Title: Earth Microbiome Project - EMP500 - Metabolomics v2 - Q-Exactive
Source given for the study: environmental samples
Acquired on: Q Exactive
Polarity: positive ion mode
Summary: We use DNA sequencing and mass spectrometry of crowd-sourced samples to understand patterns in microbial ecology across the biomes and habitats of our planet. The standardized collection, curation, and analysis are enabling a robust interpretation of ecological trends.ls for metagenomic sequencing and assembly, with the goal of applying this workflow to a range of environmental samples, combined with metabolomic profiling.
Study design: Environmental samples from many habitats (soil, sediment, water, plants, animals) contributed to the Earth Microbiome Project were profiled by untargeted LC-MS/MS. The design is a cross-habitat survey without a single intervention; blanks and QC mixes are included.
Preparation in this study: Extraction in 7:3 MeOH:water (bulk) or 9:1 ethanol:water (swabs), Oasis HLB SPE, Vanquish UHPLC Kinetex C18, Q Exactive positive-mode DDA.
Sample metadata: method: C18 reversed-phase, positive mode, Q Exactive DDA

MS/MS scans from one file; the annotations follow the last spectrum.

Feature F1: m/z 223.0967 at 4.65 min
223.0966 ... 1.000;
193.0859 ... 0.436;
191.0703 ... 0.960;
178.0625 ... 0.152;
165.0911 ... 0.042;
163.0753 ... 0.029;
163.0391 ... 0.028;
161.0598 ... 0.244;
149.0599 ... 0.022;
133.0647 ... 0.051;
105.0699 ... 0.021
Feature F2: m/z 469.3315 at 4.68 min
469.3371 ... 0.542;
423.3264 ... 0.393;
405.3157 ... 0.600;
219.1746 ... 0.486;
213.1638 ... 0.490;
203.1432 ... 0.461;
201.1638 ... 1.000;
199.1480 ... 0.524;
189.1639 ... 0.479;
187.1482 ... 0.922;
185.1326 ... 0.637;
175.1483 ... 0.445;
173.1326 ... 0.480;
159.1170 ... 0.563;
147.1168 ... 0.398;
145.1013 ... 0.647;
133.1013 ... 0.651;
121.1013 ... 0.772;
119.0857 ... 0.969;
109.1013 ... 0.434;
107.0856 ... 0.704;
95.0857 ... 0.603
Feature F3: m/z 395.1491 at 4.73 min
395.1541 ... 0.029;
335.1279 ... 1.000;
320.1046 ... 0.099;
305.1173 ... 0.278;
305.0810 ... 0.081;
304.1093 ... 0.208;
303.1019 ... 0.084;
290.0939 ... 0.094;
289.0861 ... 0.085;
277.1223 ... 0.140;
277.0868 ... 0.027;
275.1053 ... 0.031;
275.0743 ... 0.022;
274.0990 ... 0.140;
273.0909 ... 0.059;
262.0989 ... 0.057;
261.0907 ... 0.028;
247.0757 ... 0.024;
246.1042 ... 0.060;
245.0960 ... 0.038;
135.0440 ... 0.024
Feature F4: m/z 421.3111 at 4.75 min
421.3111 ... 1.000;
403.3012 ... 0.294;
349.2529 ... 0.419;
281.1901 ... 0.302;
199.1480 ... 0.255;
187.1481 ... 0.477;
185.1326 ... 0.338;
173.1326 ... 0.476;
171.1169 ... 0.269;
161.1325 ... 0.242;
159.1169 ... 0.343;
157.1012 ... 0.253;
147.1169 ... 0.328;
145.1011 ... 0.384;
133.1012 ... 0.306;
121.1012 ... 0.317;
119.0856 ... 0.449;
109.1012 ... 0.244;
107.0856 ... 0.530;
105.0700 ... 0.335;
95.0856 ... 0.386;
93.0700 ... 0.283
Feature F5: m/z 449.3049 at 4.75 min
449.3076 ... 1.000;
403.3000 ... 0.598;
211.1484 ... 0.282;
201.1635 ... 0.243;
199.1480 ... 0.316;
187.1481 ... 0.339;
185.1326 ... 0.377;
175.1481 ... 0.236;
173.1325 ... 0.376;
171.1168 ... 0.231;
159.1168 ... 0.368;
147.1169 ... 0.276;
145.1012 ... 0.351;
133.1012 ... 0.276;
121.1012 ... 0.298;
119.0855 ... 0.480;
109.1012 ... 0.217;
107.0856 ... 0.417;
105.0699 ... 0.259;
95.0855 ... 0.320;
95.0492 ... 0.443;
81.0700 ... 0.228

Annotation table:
F1 (223.0967): Ion formula C12H15O4+; adduct and structure open.
Annotated peaks: m/z 223.0966 precursor | m/z 193.0859 C11H13O3+ loss of CH2O | m/z 191.0703 C11H11O3+ loss of CH4O | m/z 178.0625 C10H10O3+• | m/z 165.0911 C10H13O2+ loss of C2H2O2 | m/z 161.0598 C10H9O2+ loss of C2H6O2 | m/z 133.0647 C9H9O+ loss of C3H6O3
F2 (469.3315): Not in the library, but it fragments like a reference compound (C=C(C)C1CCC2(C(=O)O)CCC3(C)C(CCC4C5(C)CCC(=O)C(C)(C)C5C(O)CC43C)C12) offset by -2.0157 = -H2. So [M+H]+ of C30H44O4. Most simply two fewer hydrogens (one more ring or double bond), position undetermined. The scaffold is a hypothesis.
Annotated peaks: m/z 469.3371 precursor | m/z 405.3157 C29H41O+ loss of CH2O2 + H2O | m/z 219.1746 C15H23O+ | m/z 213.1638 C16H21+ | m/z 203.1432 C14H19O+ | m/z 201.1638 C15H21+ | m/z 199.1480 C15H19+ | m/z 189.1639 C14H21+ | m/z 187.1482 C14H19+ | m/z 185.1326 C14H17+ | m/z 175.1483 C13H19+ | m/z 119.0857 C9H11+ | m/z 109.1013 C8H13+ | m/z 107.0856 C8H11+ | m/z 95.0857 C7H11+
F3 (395.1491): Ion formula C23H23O6+; adduct and structure open.
Annotated peaks: m/z 335.1279 C21H19O4+ loss of C2H4O2 | m/z 305.1173 C20H17O3+ loss of C3H6O3 | m/z 305.0810 C19H13O4+ loss of C4H10O2 | m/z 304.1093 C20H16O3+• | m/z 303.1019 C20H15O3+ loss of C3H8O3 | m/z 289.0861 C19H13O3+ | m/z 277.1223 C19H17O2+ | m/z 274.0990 C19H14O2+• | m/z 273.0909 C19H13O2+
F4 (421.3111): Ion formula C29H41O2+; adduct and structure open.
Annotated peaks: m/z 421.3111 precursor | m/z 349.2529 C25H33O+ loss of C4H8O | m/z 281.1901 C20H25O+ | m/z 199.1480 C15H19+ | m/z 187.1481 C14H19+ | m/z 185.1326 C14H17+ | m/z 119.0856 C9H11+ | m/z 109.1012 C8H13+ | m/z 107.0856 C8H11+ | m/z 105.0700 C8H9+ | m/z 95.0856 C7H11+ | m/z 93.0700 C7H9+
F5 (449.3049): Ion formula C30H41O3+; adduct and structure open.
Annotated peaks: m/z 449.3076 precursor | m/z 403.3000 C29H39O+ loss of CH2O2 | m/z 211.1484 C16H19+ | m/z 201.1635 C15H21+ | m/z 199.1480 C15H19+ | m/z 187.1481 C14H19+ | m/z 185.1326 C14H17+ | m/z 175.1481 C13H19+ | m/z 119.0855 C9H11+ | m/z 109.1012 C8H13+ | m/z 107.0856 C8H11+ | m/z 105.0699 C8H9+ | m/z 95.0855 C7H11+ | m/z 95.0492 C6H7O+ | m/z 81.0700 C6H9+
